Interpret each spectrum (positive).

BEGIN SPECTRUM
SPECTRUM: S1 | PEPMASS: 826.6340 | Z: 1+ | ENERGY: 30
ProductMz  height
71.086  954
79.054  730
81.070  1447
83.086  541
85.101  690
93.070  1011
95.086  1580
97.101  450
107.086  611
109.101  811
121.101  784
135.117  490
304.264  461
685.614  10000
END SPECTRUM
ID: Fragment formulas: 685.614 C45H81O4+, 95.086 C7H11+, 93.070 C7H9+, 81.070 C6H9+. phosphatidylethanolamine; PE 42:3; C47H88NO8P; [M+H]+. tR 433 s.

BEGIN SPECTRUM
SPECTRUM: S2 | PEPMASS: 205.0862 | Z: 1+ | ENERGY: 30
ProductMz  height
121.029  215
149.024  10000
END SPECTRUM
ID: The ion is C12H13O3+. tR 434 s.

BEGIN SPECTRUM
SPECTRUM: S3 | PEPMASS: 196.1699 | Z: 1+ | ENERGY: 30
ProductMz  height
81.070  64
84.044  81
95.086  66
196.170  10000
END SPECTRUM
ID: The ion is C12H22NO+. tR 435 s.

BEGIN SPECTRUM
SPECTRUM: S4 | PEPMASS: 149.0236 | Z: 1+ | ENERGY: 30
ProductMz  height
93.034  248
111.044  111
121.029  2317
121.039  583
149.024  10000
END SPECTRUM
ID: Main product ions: 121.029 C7H5O2+, 93.034 C6H5O+. The ion is C8H5O3+. tR 435 s.

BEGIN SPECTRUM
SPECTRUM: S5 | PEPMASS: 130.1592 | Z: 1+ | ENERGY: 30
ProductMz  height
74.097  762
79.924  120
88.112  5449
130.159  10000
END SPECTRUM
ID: The ion is C8H20N+. Likely class: Organonitrogen compounds. tR 435 s.

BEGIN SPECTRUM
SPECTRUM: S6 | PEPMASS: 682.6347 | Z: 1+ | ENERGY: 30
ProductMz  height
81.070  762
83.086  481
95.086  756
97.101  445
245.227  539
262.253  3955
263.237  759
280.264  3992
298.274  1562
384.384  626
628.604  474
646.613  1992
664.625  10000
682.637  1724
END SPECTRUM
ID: Fragments: 664.625 C42H82NO4+, 646.613 C42H80NO3+, 298.274 C18H36NO2+, 280.264 C18H34NO+, 262.253 C18H32N+, 81.070 C6H9+. Likely formula C42H83NO5 ([M+H]+, ion C42H84NO5+). Likely class: Sphingolipids. tR 435 s.

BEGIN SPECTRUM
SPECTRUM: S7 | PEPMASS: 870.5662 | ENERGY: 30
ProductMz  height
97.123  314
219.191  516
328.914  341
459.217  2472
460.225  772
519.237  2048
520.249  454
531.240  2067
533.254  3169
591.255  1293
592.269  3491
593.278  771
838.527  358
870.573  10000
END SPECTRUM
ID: No confident match or formula. tR 435 s.

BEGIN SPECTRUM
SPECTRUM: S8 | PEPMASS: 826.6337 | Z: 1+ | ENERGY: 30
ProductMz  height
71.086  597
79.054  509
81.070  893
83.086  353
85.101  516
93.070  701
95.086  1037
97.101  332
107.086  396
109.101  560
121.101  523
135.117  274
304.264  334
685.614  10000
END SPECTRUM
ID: Peaks explained: 685.614 C45H81O4+, 95.086 C7H11+. Lipid: PE 42:3 (C47H88NO8P, [M+H]+). Sum composition; the individual chains are not resolved. tR 436 s.

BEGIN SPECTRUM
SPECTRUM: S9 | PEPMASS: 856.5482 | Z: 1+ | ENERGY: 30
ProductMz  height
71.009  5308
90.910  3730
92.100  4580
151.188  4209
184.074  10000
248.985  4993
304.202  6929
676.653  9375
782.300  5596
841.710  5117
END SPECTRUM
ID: No annotation. tR 436 s.

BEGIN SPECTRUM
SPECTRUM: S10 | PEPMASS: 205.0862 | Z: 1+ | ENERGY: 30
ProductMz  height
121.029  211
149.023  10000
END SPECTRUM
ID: The ion is C12H13O3+. May be an in-source fragment. tR 436 s.

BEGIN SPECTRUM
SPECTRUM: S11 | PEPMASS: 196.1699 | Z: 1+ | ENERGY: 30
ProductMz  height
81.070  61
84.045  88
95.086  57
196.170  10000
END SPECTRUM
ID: Assigned ions: 95.086 C7H11+, 84.045 C4H6NO+, 81.070 C6H9+. The ion is C12H22NO+. tR 437 s.

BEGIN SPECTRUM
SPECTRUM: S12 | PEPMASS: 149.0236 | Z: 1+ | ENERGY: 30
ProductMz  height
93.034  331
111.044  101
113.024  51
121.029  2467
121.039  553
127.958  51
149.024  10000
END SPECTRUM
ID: Peaks explained: 121.029 C7H5O2+, 93.034 C6H5O+. The ion is C8H5O3+. tR 437 s.

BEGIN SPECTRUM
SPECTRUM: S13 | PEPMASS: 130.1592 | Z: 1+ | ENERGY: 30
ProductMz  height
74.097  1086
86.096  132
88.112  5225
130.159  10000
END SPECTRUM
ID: Fragments: 88.112 C5H14N+, 74.097 C4H12N+. The ion is C8H20N+. Likely class: Organonitrogen compounds. tR 437 s.

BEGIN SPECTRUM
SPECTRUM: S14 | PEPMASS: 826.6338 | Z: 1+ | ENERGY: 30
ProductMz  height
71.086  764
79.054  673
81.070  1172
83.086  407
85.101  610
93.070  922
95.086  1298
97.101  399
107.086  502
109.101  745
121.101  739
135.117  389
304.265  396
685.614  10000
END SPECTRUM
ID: phosphatidylethanolamine; PE 42:3; C47H88NO8P; [M+H]+. tR 438 s.

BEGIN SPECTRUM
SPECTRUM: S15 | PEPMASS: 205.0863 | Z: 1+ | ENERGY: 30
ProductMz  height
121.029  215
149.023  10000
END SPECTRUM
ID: The ion is C12H13O3+. May be an in-source fragment. tR 439 s.

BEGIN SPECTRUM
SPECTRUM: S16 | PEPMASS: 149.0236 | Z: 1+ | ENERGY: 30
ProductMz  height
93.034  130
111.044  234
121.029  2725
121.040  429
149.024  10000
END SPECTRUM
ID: Fragment formulas: 121.029 C7H5O2+, 93.034 C6H5O+. The ion is C8H5O3+. tR 440 s.

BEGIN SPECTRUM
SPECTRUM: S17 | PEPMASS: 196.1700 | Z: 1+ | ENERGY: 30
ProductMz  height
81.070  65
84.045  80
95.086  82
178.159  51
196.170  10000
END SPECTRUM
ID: Fragments: 95.086 C7H11+, 84.045 C4H6NO+, 81.070 C6H9+. The ion is C12H22NO+. tR 440 s.

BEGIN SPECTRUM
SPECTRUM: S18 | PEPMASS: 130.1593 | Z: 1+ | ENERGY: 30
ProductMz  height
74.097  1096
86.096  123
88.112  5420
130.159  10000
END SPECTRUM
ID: Main product ions: 88.112 C5H14N+, 74.097 C4H12N+. The ion is C8H20N+. Likely class: Organonitrogen compounds. tR 440 s.

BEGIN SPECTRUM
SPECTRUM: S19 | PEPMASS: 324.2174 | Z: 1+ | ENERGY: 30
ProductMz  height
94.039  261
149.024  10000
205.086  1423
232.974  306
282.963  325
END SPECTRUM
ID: The ion is C18H30NO4+. Likely class: Benzene and substituted derivatives. tR 441 s.
Possible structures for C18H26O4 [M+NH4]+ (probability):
  Dipentyl phthalate, CCCCCOC(=O)c1ccccc1C(=O)OCCCCC: 0.10
  not listed: 0.90

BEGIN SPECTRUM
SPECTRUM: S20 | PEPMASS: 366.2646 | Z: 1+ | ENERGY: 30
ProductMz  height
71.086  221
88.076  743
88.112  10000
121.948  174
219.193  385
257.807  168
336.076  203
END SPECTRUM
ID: Ion formula probably C21H36NO4+. tR 441 s.

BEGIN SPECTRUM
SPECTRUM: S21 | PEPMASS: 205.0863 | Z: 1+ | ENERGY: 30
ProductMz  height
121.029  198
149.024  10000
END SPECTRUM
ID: The ion is C12H13O3+. tR 441 s.

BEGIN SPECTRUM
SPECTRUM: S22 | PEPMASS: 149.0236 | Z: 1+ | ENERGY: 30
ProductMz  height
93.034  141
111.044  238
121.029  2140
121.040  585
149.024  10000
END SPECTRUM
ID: The ion is C8H5O3+. tR 442 s.

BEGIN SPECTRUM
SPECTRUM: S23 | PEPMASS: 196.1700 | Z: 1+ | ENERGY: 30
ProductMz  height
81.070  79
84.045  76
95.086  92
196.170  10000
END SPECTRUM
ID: Fragments: 95.086 C7H11+, 81.070 C6H9+. The ion is C12H22NO+. tR 442 s.

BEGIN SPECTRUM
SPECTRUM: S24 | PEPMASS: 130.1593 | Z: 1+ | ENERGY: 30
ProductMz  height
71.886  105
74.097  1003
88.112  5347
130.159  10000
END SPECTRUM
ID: Fragment formulas: 88.112 C5H14N+, 74.097 C4H12N+. The ion is C8H20N+. Likely class: Organonitrogen compounds. tR 442 s.

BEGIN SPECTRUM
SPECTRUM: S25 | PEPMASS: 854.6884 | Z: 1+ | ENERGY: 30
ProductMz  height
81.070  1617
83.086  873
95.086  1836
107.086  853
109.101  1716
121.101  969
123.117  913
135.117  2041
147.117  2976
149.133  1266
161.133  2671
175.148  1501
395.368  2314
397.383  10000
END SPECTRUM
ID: Assigned ions: 397.383 C29H49+, 161.133 C12H17+, 147.117 C11H15+. [M+NH4]+ of C53H88O7: CCC=CCC=CCC=CCCCCCCCC(=O)OCC1OC(OC2CCC3(C)C(=CCC4C3CCC3(C)C(C(C)CCC(CC)C(C)C)CCC43)C2)C(O)C(O)C1O, or an isomer much like it. Likely class: Steroids and steroid derivatives. tR 443 s.

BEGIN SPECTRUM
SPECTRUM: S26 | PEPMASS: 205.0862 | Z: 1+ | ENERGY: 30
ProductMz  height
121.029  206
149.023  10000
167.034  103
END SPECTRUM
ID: The ion is C12H13O3+. May be an in-source fragment. tR 444 s.

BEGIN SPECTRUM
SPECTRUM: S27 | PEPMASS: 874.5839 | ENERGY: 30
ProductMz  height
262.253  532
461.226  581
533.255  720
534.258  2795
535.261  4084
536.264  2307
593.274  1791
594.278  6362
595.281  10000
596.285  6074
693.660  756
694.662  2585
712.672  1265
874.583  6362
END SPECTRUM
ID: Unassigned. tR 445 s.

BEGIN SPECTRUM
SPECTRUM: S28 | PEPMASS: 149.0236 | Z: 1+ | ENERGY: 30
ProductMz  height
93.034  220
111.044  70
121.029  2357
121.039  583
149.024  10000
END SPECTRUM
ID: The ion is C8H5O3+. tR 445 s.

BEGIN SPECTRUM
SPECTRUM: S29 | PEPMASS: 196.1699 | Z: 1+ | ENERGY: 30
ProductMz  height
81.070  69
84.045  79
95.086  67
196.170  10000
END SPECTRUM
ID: The ion is C12H22NO+. tR 445 s.

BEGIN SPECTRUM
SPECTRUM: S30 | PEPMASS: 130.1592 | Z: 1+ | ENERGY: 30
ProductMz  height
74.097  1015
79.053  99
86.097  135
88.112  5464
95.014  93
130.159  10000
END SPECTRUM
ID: Assigned ions: 88.112 C5H14N+, 74.097 C4H12N+. The ion is C8H20N+. Likely class: Organonitrogen compounds. tR 445 s.

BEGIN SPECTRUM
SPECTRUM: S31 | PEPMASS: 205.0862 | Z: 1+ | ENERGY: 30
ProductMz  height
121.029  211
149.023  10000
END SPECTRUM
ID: The ion is C12H13O3+. May be an in-source fragment. tR 447 s.

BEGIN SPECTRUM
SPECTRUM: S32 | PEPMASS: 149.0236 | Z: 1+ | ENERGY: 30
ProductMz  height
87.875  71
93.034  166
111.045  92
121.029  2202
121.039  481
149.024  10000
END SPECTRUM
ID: The ion is C8H5O3+. tR 447 s.

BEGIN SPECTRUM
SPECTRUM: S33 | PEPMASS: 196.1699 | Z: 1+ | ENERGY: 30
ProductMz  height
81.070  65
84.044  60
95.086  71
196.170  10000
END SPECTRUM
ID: Fragment formulas: 95.086 C7H11+, 84.044 C4H6NO+, 81.070 C6H9+. The ion is C12H22NO+. tR 447 s.

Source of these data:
Sample origin: Arabidopsis thaliana
Acquired on: Thermo Q Exactive HF hybrid Orbitrap
Material: plant tissue
Method: lipidomics, CSH C18, positive mode
Study: Arabidopsis Nit1 knockout metabolomics
